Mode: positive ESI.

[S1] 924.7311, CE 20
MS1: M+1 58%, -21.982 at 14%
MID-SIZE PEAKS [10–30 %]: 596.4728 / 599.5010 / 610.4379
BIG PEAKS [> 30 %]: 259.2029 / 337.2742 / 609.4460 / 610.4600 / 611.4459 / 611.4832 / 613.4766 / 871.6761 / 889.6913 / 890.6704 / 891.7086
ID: Not annotated. RT 310 s.

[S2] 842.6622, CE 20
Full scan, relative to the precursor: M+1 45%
BIG PEAKS [> 30 %]: 184.0751 [C12H10NO+] / 842.6696 [C48H93NO8P+ (precursor)]
ID: C48H93NO8P+; most likely C48H92NO8P as [M+H]+. No structure assigned. Class: Glycerophospholipids. RT 338 s.

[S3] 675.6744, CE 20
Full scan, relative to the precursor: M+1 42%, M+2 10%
SMALL PEAKS [≤ 10 %]: 109.1007 [C8H13+] / 111.1176 [C8H15+] / 114.0913 / 135.1163 [C10H15+] / 137.1290 / 149.1331 [C11H17+] / 304.3104 / 322.3269
MID-SIZE PEAKS [10–30 %]: 303.3067 / 321.3165 [C22H41O+]
BIG PEAKS [> 30 %]: 338.3428 [C22H44NO+] / 339.3418
ID: Composition C44H87N2O2+; not identified further. Class: Fatty Acyls. RT 207 s.

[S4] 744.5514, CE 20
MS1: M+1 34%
SMALL PEAKS [≤ 10 %]: 185.0723
MID-SIZE PEAKS [10–30 %]: 744.5509 [C41H79NO8P+ (precursor)]
BIG PEAKS [> 30 %]: 184.0748 [C12H10NO+]
ID: Composition C41H79NO8P+; not identified further. RT 244 s.

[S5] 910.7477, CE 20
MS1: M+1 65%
SMALL PEAKS [≤ 10 %]: 261.2194 / 317.2456 / 337.2743 [C21H37O3+] / 598.4863 / 600.5052 / 857.7025 [C57H93O5+ (2 H2O + NH3 lost)]
MID-SIZE PEAKS [10–30 %]: 259.2062 [C18H27O+] / 596.4722 / 597.4825 / 599.5031 [C39H67O4+] / 877.7194
BIG PEAKS [> 30 %]: 595.4693 [C39H63O4+] / 875.7111 [C57H95O6+ (H2O + NH3 lost)] / 876.7142
ID: Composition C57H100NO7+; not identified further. RT 384 s.

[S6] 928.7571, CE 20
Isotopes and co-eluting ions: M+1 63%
MID-SIZE PEAKS [10–30 %]: 277.2169 [C18H29O2+] / 489.3565 [C30H49O5+] / 601.5143 / 615.4910 / 770.5953 [C47H80NO7+] / 875.7039 / 894.7249 / 928.7539 [C57H102NO8+ (precursor)]
BIG PEAKS [> 30 %]: 599.5027 [C39H67O4+] / 600.5062 / 613.4810 [C39H65O5+] / 614.4846 / 769.5945 [C48H81O7+] / 893.7209 [C57H97O7+ (H2O + NH3 lost)]
ID: Composition C57H102NO8+; not identified further. RT 356 s.

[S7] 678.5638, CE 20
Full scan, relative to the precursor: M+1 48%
SMALL PEAKS [≤ 10 %]: 121.1036 / 123.1161 [C9H15+] / 135.1199 / 247.2346 / 265.2423 / 265.2577
MID-SIZE PEAKS [10–30 %]: 109.1029 / 263.2368 [C18H31O+] / 380.2876 / 382.3002 / 602.5251 [C39H70O4+•]
BIG PEAKS [> 30 %]: 379.2838 [C23H39O4+] / 381.2982 [C23H41O4+] / 601.5161 [C39H69O4+ (C2H7NO2 lost)]
ID: Ion formula probably C41H76NO6+. RT 346 s.

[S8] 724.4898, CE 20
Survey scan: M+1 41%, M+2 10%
SMALL PEAKS [≤ 10 %]: 107.0881 / 109.1023 / 121.1020 [C9H13+] / 135.1190 / 261.2188 / 597.4965
MID-SIZE PEAKS [10–30 %]: 596.4541 / 597.4661
BIG PEAKS [> 30 %]: 595.4676 / 596.4762
ID: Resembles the [M+H]+ spectrum of PE 36:6 (m/z 736.4912); the precursor differs by -C. 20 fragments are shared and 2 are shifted. That gives C40H70NO8P ([M+H]+). Treat the relationship as a lead only. RT 215 s.

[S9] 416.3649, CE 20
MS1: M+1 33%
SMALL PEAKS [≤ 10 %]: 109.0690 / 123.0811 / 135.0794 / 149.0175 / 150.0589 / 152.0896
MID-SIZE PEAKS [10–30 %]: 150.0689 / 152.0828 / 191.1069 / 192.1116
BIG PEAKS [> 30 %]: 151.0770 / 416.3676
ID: No confident match or formula. RT 255 s.

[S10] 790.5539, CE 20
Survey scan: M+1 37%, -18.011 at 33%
SMALL PEAKS [≤ 10 %]: 184.0233 [C7H6NO5+] / 756.5494 / 772.5372
BIG PEAKS [> 30 %]: 184.0720 [C9H12O4+•]
ID: Composition C42H81NO10P+; not identified further. RT 200 s.

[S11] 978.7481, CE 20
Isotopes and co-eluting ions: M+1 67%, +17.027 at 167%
SMALL PEAKS [≤ 10 %]: 221.2333 / 282.2815 / 306.2546 / 374.0795 / 599.5112
MID-SIZE PEAKS [10–30 %]: 307.2814 / 576.5077 / 577.5121
BIG PEAKS [> 30 %]: 306.2783 [C20H36NO+] / 575.5043 [C37H67O4+]
ID: C57H105NO9P+; most likely C57H104NO9P as [M+H]+. No structure assigned. RT 356 s.
Candidates for C57H104NO9P [M+H]+, with the chance of each: CCCCCC=CCC=CCCCCCCCC(=O)NCCOP(=O)(O)OCC(COC(=O)CCCCCCCCCCCCCCC)OC(=O)CCCCCCCC=CCC=CCCCCC (0.45); CCCCCC=CCC=CCCCCCCCC(=O)NCCOP(=O)(O)OCC(COC(=O)CCCCCCCC=CCC=CCCCCC)OC(=O)CCCCCCCCCCCCCCC (0.25); something else (0.30)

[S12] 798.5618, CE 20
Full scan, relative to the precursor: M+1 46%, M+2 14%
SMALL PEAKS [≤ 10 %]: 185.0777 / 780.5214
MID-SIZE PEAKS [10–30 %]: 780.5522 [C44H79NO8P+ (H2O lost)] / 781.5561
BIG PEAKS [> 30 %]: 184.0738 [C5H15NO4P+]
ID: [M+H]+ of PC 36:4;O, C44H80NO9P. RT 190 s.

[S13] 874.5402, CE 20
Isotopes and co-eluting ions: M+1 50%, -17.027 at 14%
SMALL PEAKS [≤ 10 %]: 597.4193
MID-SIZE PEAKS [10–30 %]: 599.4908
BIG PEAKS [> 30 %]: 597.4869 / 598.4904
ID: Fragments are those of a phosphatidylinositol. Mass fits PI 36:5, C45H77O13P, as [M+NH4]+. Sum composition; the individual chains are not resolved. RT 211 s.

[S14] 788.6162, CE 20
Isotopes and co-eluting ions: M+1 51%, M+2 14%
SMALL PEAKS [≤ 10 %]: 185.0760
MID-SIZE PEAKS [10–30 %]: 788.6140 [C44H87NO8P+ (precursor)]
BIG PEAKS [> 30 %]: 184.0739 [C5H15NO4P+]
ID: C44H87NO8P+; most likely C44H86NO8P as [M+H]+. No structure assigned. Class: Glycerophospholipids. RT 296 s.

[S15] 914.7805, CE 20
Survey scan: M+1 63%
SMALL PEAKS [≤ 10 %]: 317.2481 [C21H33O2+] / 339.2886 [C21H39O3+] / 616.4990 / 861.7340 [C57H97O5+ (2 H2O + NH3 lost)]
MID-SIZE PEAKS [10–30 %]: 261.2224 [C18H29O+] / 598.4875 / 599.5015 [C39H67O4+] / 600.5052 / 601.5162 [C39H69O4+] / 602.5194 / 881.7476
BIG PEAKS [> 30 %]: 597.4866 [C39H65O4+] / 879.7403 [C57H99O6+ (H2O + NH3 lost)] / 880.7437 [C56H98NO6+ (CH6O lost)]
ID: Composition C57H104NO7+; not identified further. Class: Glycerolipids. RT 418 s.

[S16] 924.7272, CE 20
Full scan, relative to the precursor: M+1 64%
MID-SIZE PEAKS [10–30 %]: 135.1185 / 259.2088 / 610.4620 [C39H62O5+•]
BIG PEAKS [> 30 %]: 275.2011 [C18H27O2+] / 597.4882 [C39H65O4+] / 598.4877 / 609.4536 [C39H61O5+] / 611.4664 [C39H63O5+] / 612.4803 [C35H66NO7+] / 613.4753 / 871.6884 [C53H93NO8+•] / 872.6866 [C57H92O6+•] / 889.6901 [C57H93O7+ (H2O + NH3 lost)] / 924.7273 [C57H98NO8+ (precursor)]
ID: Composition C57H98NO8+; not identified further. Class: Glycerolipids. RT 330 s.

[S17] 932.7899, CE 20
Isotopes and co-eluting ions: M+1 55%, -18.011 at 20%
SMALL PEAKS [≤ 10 %]: 602.5095
MID-SIZE PEAKS [10–30 %]: 277.2162 [C18H29O2+] / 491.3765 [C33H49NO2+•] / 604.5397 / 616.4785 [C34H66NO8+] / 617.5047 / 774.6338 [C48H86O7+•] / 898.7602 [C57H102O7+•] / 932.7972 [C57H106NO8+ (precursor)]
BIG PEAKS [> 30 %]: 603.5350 [C39H71O4+] / 615.4982 [C39H67O5+] / 616.5044 / 773.6302 [C48H85O7+] / 897.7554 [C57H101O7+ (H2O + NH3 lost)]
ID: Composition C57H106NO8+; not identified further. Class: Glycerolipids. RT 393 s.

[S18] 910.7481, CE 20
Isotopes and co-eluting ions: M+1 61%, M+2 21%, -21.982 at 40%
MID-SIZE PEAKS [10–30 %]: 259.2047 [C18H27O+] / 595.4704 [C39H63O4+] / 598.4879 / 616.5052 / 875.7101 [C57H95O6+ (H2O + NH3 lost)] / 876.7127 [C56H94NO6+ (CH6O lost)] / 893.7217 [C57H97O7+ (NH3 lost)] / 910.7488 [C57H100NO7+ (precursor)]
BIG PEAKS [> 30 %]: 597.4879 [C39H65O4+] / 599.5018 [C39H67O4+] / 600.5065 / 613.4827 [C39H65O5+] / 614.4828 / 615.4971 [C39H67O5+]
ID: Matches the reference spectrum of TG 54:7;O: C57H96O7, ion [M+NH4]+. Sum composition; the individual chains are not resolved. RT 414 s.

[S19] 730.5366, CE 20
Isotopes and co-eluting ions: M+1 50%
SMALL PEAKS [≤ 10 %]: 169.0274 / 184.0722
MID-SIZE PEAKS [10–30 %]: 603.5258
BIG PEAKS [> 30 %]: 601.5175 [C39H69O4+] / 602.5204
ID: Composition C40H77NO8P+; not identified further. RT 250 s.

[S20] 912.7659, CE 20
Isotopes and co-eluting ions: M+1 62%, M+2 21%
SMALL PEAKS [≤ 10 %]: 243.2114 [C18H27+] / 317.2474 [C21H33O2+] / 337.2733 [C21H37O3+] / 595.4734 [C39H63O4+] / 859.7156 [C57H95O5+ (2 H2O + NH3 lost)] / 912.7705 [C57H102NO7+ (precursor)]
MID-SIZE PEAKS [10–30 %]: 261.2231 / 598.4899 / 599.5031 [C39H67O4+] / 600.5029 / 879.7344
BIG PEAKS [> 30 %]: 597.4891 [C39H65O4+] / 877.7287 [C57H97O6+ (H2O + NH3 lost)] / 878.7330 [C57H98O6+•]
ID: Composition C57H102NO7+; not identified further. Class: Glycerolipids. RT 399 s.

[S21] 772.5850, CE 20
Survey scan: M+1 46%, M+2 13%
SMALL PEAKS [≤ 10 %]: 185.0772
MID-SIZE PEAKS [10–30 %]: 772.5794 [C43H83NO8P+ (precursor)]
BIG PEAKS [> 30 %]: 184.0731 [C5H15NO4P+]
ID: C43H83NO8P+; most likely C43H82NO8P as [M+H]+. No structure assigned. RT 266 s.

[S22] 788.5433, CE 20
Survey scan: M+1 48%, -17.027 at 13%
SMALL PEAKS [≤ 10 %]: 161.1218 / 263.2283 / 600.4478 / 600.6809 / 601.5057 [C35H69O7+]
MID-SIZE PEAKS [10–30 %]: 600.4954 / 600.5156
BIG PEAKS [> 30 %]: 599.5000 [C39H67O4+]
ID: Lipid: PG 36:4 (C42H75O10P, [M+NH4]+). RT 228 s.

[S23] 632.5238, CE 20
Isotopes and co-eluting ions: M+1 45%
SMALL PEAKS [≤ 10 %]: 107.0857 [C8H11+] / 109.0987 / 119.0851 [C9H11+] / 123.1170 [C9H15+] / 261.2213 [C18H29O+] / 338.2755 / 616.5089
MID-SIZE PEAKS [10–30 %]: 121.1028 / 135.1162 [C10H15+] / 149.1320 [C11H17+] / 335.2546
BIG PEAKS [> 30 %]: 337.2711 / 597.4869 [C39H65O4+ (H2O + NH3 lost)] / 598.4929
ID: C39H70NO5+; most likely C39H66O5 as [M+NH4]+. No structure assigned. Class: Glycerolipids. RT 287 s.

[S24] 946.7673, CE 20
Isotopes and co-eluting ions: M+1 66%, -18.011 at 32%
MID-SIZE PEAKS [10–30 %]: 490.3409 / 532.4105 / 601.5160 [C39H69O4+] / 614.4834 / 631.5020 / 769.5945 / 771.6147 [C48H83O7+] / 811.6555 [C47H89NO9+•]
BIG PEAKS [> 30 %]: 491.3736 [C30H51O5+] / 531.4069 [C33H55O5+] / 599.5065 [C39H67O4+] / 600.4946 / 613.4839 [C39H65O5+] / 893.7219 [C57H97O7+ (2 H2O + NH3 lost)]
ID: Composition C57H104NO9+; not identified further. RT 319 s.

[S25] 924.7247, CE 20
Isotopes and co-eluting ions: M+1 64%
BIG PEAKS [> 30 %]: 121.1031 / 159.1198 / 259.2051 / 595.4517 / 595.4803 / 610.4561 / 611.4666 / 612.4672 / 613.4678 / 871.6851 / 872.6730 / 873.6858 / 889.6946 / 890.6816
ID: No confident match or formula. RT 305 s.

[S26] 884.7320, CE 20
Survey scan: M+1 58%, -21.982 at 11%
SMALL PEAKS [≤ 10 %]: 133.1031 / 149.1318 [C11H17+] / 575.5152
MID-SIZE PEAKS [10–30 %]: 259.2049 [C18H27O+] / 277.2147 [C18H29O2+] / 333.1915 [C16H29O7+] / 571.4756 [C37H63O4+] / 590.4900 / 849.6873
BIG PEAKS [> 30 %]: 573.4857 [C37H65O4+] / 574.4911 / 589.4841 [C37H65O5+] / 611.4717 / 612.4645 [C38H62NO5+]
ID: Composition C55H98NO7+; not identified further. RT 411 s.

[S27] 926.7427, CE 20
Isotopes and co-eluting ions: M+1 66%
MID-SIZE PEAKS [10–30 %]: 598.4860 [C38H64NO4+] / 767.5756 / 891.7189 / 926.7344 [C57H100NO8+ (precursor)]
BIG PEAKS [> 30 %]: 597.4857 [C39H65O4+] / 599.4998 / 611.4663 [C39H63O5+] / 612.4670 / 613.4843 [C39H65O5+] / 614.4852 / 615.4944 / 873.6958 [C57H93O6+ (2 H2O + NH3 lost)] / 875.7077 / 892.7040 [C56H94NO7+ (CH6O lost)]
ID: Composition C57H100NO8+; not identified further. RT 337 s.

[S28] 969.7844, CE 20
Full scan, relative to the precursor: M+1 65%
MID-SIZE PEAKS [10–30 %]: 247.2506 / 575.4883 [C33H67O7+] / 601.4939 [C37H65N2O4+] / 672.6085 [C47H78NO+] / 685.5389 / 797.6868 [C48H93O8+] / 811.6299 [C50H85NO7+•] / 935.7085 / 969.7891 [C59H105N2O8+ (precursor)]
BIG PEAKS [> 30 %]: 330.1831 [C20H26O4+•] / 490.3477 [C36H44N+] / 574.5085 / 933.7266 / 936.7609
ID: Composition C59H105N2O8+; not identified further. Another ion of the same compound would help confirm this. RT 359 s.

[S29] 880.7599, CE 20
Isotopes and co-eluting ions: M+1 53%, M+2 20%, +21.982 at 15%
MID-SIZE PEAKS [10–30 %]: 109.1038 / 161.1329 [C12H17+] / 239.2390 / 277.2180 / 552.5016 [C34H66NO4+] / 587.4526 [C33H63O8+] / 590.4597 [C32H64NO8+] / 590.4824 / 590.5040 / 721.5906 / 846.7157 [C52H96NO7+ (CH6O lost)] / 846.8954
BIG PEAKS [> 30 %]: 551.5015 [C35H67O4+] / 589.4816
ID: Formula only (level 4): ion C53H102NO8+; adduct uncertain. RT 385 s.

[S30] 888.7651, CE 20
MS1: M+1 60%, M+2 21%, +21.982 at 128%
SMALL PEAKS [≤ 10 %]: 243.2115 [C18H27+] / 337.2736 [C21H37O3+] / 835.7171 [C55H95O5+ (2 H2O + NH3 lost)]
MID-SIZE PEAKS [10–30 %]: 261.2224 [C18H29O+] / 574.4928 / 576.5010 [C36H66NO4+] / 598.4927 [C39H66O4+•] / 599.4993 / 855.7326
BIG PEAKS [> 30 %]: 573.4878 [C37H65O4+] / 575.5025 [C37H67O4+] / 597.4874 / 853.7255 [C55H97O6+ (H2O + NH3 lost)] / 854.7280 [C54H96NO6+ (CH6O lost)]
ID: Composition C55H102NO7+; not identified further. Class: Glycerolipids. RT 412 s.

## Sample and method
Listed for the study as a whole: Oryza sativa, blank sample, Lactuca sativa var. capitata, Allium cepa
MS platform: Waters Xevo G2 Q-Tof
Sample metadata: bio material: MAFF:JP27603; cultivar: Masshokutou; organism: Glycine max; tissue: seed; biomaterial provider: NARO Genebank
Data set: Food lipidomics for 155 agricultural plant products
